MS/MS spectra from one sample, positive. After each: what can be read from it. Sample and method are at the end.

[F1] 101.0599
55.0546 [100] (C4H7+ (CH2O2 lost))
83.0492 [50] (C5H7O+ (H2O lost))
101.0598 [35] (C5H9O2+ (precursor))
59.0607 [30]
59.0494 [29] (C3H7O+ (C2H2O lost))
56.0498 [25]
57.0702 [14] (C4H9+ (CO2 lost))
72.0445 [9]
74.0601 [8]
55.0182 [8] (C3H3O+ (C2H6O lost))
89.0020 [8]
85.0285 [7] (C4H5O2+ (CH4 lost))
83.0856 [7]
60.0447 [6]
98.0073 [5]
59.9305 [5]
84.0809 [4]
73.0285 [4] (C3H5O2+ (C2H4 lost))
60.0810 [4]
Result: C5H9O2+; most likely C5H8O2 as [M+H]+. No structure assigned. Retention 0.2 min.
Structure candidates for C5H8O2 [M+H]+, most likely first: 24% 5-valerolactone, O=C1CCCCO1; 11% pent-2-enoic acid, CCC=CC(=O)O; 3% 4-ethyloxetan-2-one, CCC1CC(=O)O1; 3% Cyclobutanecarboxylic acid, O=C(O)C1CCC1; 59% other

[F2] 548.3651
89.0598 [100] (C4H9O2+)
133.0859 [75] (C6H13O3+)
503.3068 [40] (C22H47O12+ (C2H7N lost))
177.1129 [29] (C8H17O4+)
548.3679 [28] (C24H54NO12+ (precursor))
370.3419 [7]
288.2072 [7]
352.4184 [6]
50.0133 [5]
Result: C24H54NO12+; most likely C24H50O12 as [M+NH4]+. No structure assigned. Retention 3.1 min.
Structure candidates for C24H50O12 [M+NH4]+, most likely first: 13% CCOCCOCCOCCOCCOCCOCCOCCOCCOCCOCCOCCO (in silico); 87% other

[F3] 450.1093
356.1029 [100]
450.1083 [57] (C16H14F2N9O5+ (precursor))
274.0375 [37]
256.0274 [22]
245.0695 [19]
351.0274 [19]
339.0404 [18] (C10H5F2N8O4+)
410.1493 [18]
393.0388 [17] (C12H5F2N9O5+•)
365.0432 [15]
357.1061 [14]
263.0801 [14] (C9H8FN8O+)
432.0984 [11] (C16H12F2N9O4+ (H2O lost))
385.9842 [7]
322.0362 [6]
278.9828 [5]
390.0496 [5] (C13H6F2N9O4+ (C3H8O lost))
258.0653 [5]
323.0682 [4] (C15H8FN6O2+)
403.9908 [4]
Result: Level 4: C16H13F2N9O5 | [M+H]+. Retention 3.4 min.

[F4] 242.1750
224.1645 [100] (C13H22NO2+ (H2O lost))
62.0603 [75] (C2H8NO+)
225.1484 [15] (C13H21O3+ (NH3 lost))
135.1169 [12] (C10H15+)
177.9799 [11]
242.1746 [10] (C13H24NO3+ (precursor))
227.9548 [10]
95.0856 [9] (C7H11+)
207.1378 [9] (C13H19O2+ (H2O + NH3 lost))
109.1014 [7] (C8H13+)
93.0700 [7] (C7H9+)
81.0700 [7] (C6H9+)
67.0545 [7] (C5H7+)
107.0855 [7] (C8H11+)
225.1682 [6]
121.1015 [6] (C9H13+)
69.0700 [6] (C5H9+)
213.9745 [6]
159.9692 [6]
57.0702 [5] (C4H9+)
113.0596 [5] (C6H9O2+)
200.2008 [5]
131.9743 [4]
145.1013 [4] (C11H13+ (C2H11NO3 lost))
Result: C13H24NO3+; most likely C13H23NO3 as [M+H]+. No structure assigned. Class: Organonitrogen compounds. Retention 3.7 min.

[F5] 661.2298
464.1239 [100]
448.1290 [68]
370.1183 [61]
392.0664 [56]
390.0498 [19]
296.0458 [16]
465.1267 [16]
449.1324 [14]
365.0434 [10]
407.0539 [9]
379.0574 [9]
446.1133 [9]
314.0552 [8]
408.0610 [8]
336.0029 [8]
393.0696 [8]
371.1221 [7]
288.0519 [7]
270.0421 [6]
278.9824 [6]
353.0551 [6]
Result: Unknown. Retention 4.0 min.

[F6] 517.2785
517.2776 [100] (C29H41O8+ (precursor))
439.2477 [54] (C27H35O5+ (C2H6O3 lost))
325.1798 [31] (C21H25O3+)
371.1849 [27] (C22H27O5+)
343.1902 [24] (C21H27O4+)
421.2370 [23] (C27H33O4+ (C2H8O4 lost))
499.2684 [20] (C29H39O7+ (H2O lost))
149.0962 [20] (C10H13O+)
307.1691 [14] (C21H23O2+)
457.2578 [8] (C27H37O6+ (C2H4O2 lost))
403.2260 [8] (C27H31O3+)
440.2505 [8]
353.1738 [8] (C22H25O4+)
449.1315 [7]
393.0686 [6]
123.0804 [5] (C8H11O+)
177.0911 [5] (C11H13O2+)
189.0910 [4] (C12H13O2+)
227.1432 [4] (C16H19O+)
481.2600 [4] (C29H37O6+ (2 H2O lost))
500.2731 [3]
389.1966 [3] (C22H29O6+)
326.1835 [3]
422.2408 [3]
372.1883 [3]
297.1845 [3] (C20H25O2+)
245.1533 [2] (C16H21O2+)
173.0962 [2] (C12H13O+)
279.1744 [2] (C20H23O+)
Result: The ion is C29H41O8+. Retention 4.2 min.

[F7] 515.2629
437.2320 [100] (C27H33O5+ (C2H6O3 lost))
448.1288 [92]
392.0666 [78]
323.1643 [55] (C21H23O3+)
369.1693 [53] (C22H25O5+)
419.2213 [37] (C27H31O4+ (C2H8O4 lost))
341.1750 [36] (C21H25O4+)
515.2582 [32] (C29H39O8+ (precursor))
497.2522 [21] (C29H37O7+ (H2O lost))
305.1534 [18] (C21H21O2+)
455.2443 [17] (C27H35O6+ (C2H4O2 lost))
189.0908 [16] (C12H13O2+)
470.1124 [16]
438.2352 [15]
336.0030 [13]
187.0751 [12] (C12H11O2+)
231.1012 [11] (C14H15O3+)
351.1586 [11] (C22H23O4+)
401.2117 [10] (C27H29O3+)
137.0598 [10] (C8H9O2+)
135.0443 [8] (C8H7O2+)
295.1694 [8] (C20H23O2+)
123.0802 [7] (C8H11O+)
259.0963 [7] (C15H15O4+)
203.1069 [7] (C13H15O2+)
488.1223 [7]
163.0240 [7] (C5H7O6+)
135.0808 [6] (C9H11O+)
413.0399 [6]
370.1729 [6]
215.1272 [6] (C11H19O4+)
324.1672 [6]
147.0803 [6] (C10H11O+)
342.1776 [5]
479.2393 [5]
345.0165 [5]
Result: The ion is C29H39O8+. Retention 4.3 min.

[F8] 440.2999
359.2216 [100] (C22H31O4+ (C2H11NO2 lost))
201.1639 [91] (C15H21+)
229.1589 [55] (C16H21O+)
187.1483 [54] (C14H19+)
341.2110 [39] (C22H29O3+ (C2H13NO3 lost))
119.0856 [36] (C9H11+)
440.2994 [34] (C24H42NO6+ (precursor))
423.2531 [29]
145.1012 [25] (C11H13+)
360.2248 [18]
327.1956 [16] (C21H27O3+)
109.1011 [16] (C8H13+)
309.1841 [15] (C21H25O2+)
420.1784 [13]
159.1169 [12] (C12H15+)
202.1671 [9]
147.0807 [8] (C10H11O+)
405.2425 [7]
99.0440 [7] (C5H7O2+)
342.2151 [7]
185.1324 [7] (C14H17+)
230.1629 [7]
173.0965 [6] (C12H13O+)
147.1166 [6] (C11H15+)
121.0649 [6] (C8H9O+)
342.9295 [6]
281.1898 [5]
179.1068 [5] (C11H15O2+)
199.1480 [5] (C15H19+)
188.1510 [5]
107.0855 [4] (C8H11+)
123.0804 [4] (C8H11O+)
291.1744 [4]
139.0389 [4] (C7H7O3+)
Result: C24H42NO6+; most likely C24H38O6 as [M+NH4]+. No structure assigned. Retention 4.5 min.

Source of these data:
MS platform: Q Exactive
Study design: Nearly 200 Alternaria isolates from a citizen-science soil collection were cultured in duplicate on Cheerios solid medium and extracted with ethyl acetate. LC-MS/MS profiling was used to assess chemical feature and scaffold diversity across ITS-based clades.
Sample: material: altertoxin II; extract: ethyl acetate; method: C18 reverse phase, positive ESI, Q Exactive; run type: standard
Project: Chemical and Genetic Fungal Diversity
Repository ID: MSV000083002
